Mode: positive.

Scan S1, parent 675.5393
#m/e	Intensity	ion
184.075	100
349.210	25
185.078	13
184.116	12
186.082	12
176.065	12
347.258	12	C22H35O3+
323.195	12
287.081	11
226.907	10
415.162	10
163.111	10	C11H15O+
134.022	10
607.377	10
219.176	10
268.122	10
543.053	10
86.098	9
233.983	9
324.186	9
213.106	9
362.264	9
98.987	9
278.188	9	C13H29NO3P+
267.127	9
535.307	9
143.835	9
304.061	9
Call: SM 32:1;O2, C37H75N2O6P, [M+H]+; sphingomyelin by its class-specific fragments. RT = 8.5 min

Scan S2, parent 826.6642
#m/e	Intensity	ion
184.073	100
185.084	14	C12H11NO+•
782.564	11
824.636	9
826.670	9	precursor
823.616	8
164.839	8
823.627	7
553.503	7
185.995	7	C6H5NO4P+
305.985	7
710.515	7
757.548	7
292.094	7	C11H19NO6P+
768.404	7
307.977	7
478.316	6
822.513	6
458.790	6
822.628	6
308.930	6
549.519	6
783.610	6
283.013	6
592.295	6
770.516	6
395.245	5
765.551	5
Call: Lipid: PC O-40:3 (C48H92NO7P, [M+H]+). RT = 9.0 min

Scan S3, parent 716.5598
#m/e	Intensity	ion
184.074	100
339.293	16	C24H37N+•
104.106	11
716.549	10
185.071	10
577.516	9	C37H69O4+
252.868	8
56.943	8
97.103	7
237.251	7
578.511	7	C36H68NO4+
348.130	7
109.103	6
111.976	6
293.316	6
375.909	6
415.946	6
283.271	6
477.296	6	C24H46O7P+
254.819	6
125.015	6
200.169	6
247.263	5
301.212	5
307.866	5
524.086	5
111.119	5
378.268	5
Call: Level 3: PC O-32:2 | C40H78NO7P | [M+H]+. RT = 9.3 min

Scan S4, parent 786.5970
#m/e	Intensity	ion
184.072	100
786.592	35	precursor
216.921	21
603.534	18	C39H71O4+
392.880	16
148.011	14
207.176	14	C14H23O+
577.520	14	C37H69O4+
226.957	14
207.992	14	C9H5O4P+•
340.302	14
725.491	14
487.989	13
86.094	13
440.826	13
184.121	13
725.594	13
45.945	12
146.987	12
600.494	12
229.956	12
270.971	12
437.959	12
651.036	12
782.558	12
257.016	12
289.913	12
490.848	12
Call: Level 3: PC 36:2 | C44H84NO8P | [M+H]+. RT = 11.0 min

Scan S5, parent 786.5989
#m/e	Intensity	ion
184.073	100
605.552	59	C39H73O4+
604.541	18
184.101	17
737.272	14
138.056	13	C7H8NO2+
267.273	12
603.534	12	C39H71O4+
263.238	11	C18H31O+
85.107	11
759.540	11
151.143	11
163.147	11
476.019	11
505.181	11
330.221	10
640.680	10
418.304	10
523.348	10
552.685	10
598.620	10
337.258	10
400.208	10
522.357	9	C26H53NO7P+
345.179	9
623.756	9
709.614	9
216.147	9
Call: Fragments are those of a phosphatidylcholine. Mass fits PC 36:2, C44H84NO8P, as [M+H]+. RT = 13.4 min

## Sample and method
Sample origin: Homo sapiens
Instrument: maXis
Method: C18 reversed-phase, positive ESI, maXis qTOF
Material: sputum
Data set: Cross Sectional CF Sputum Samples
Accession: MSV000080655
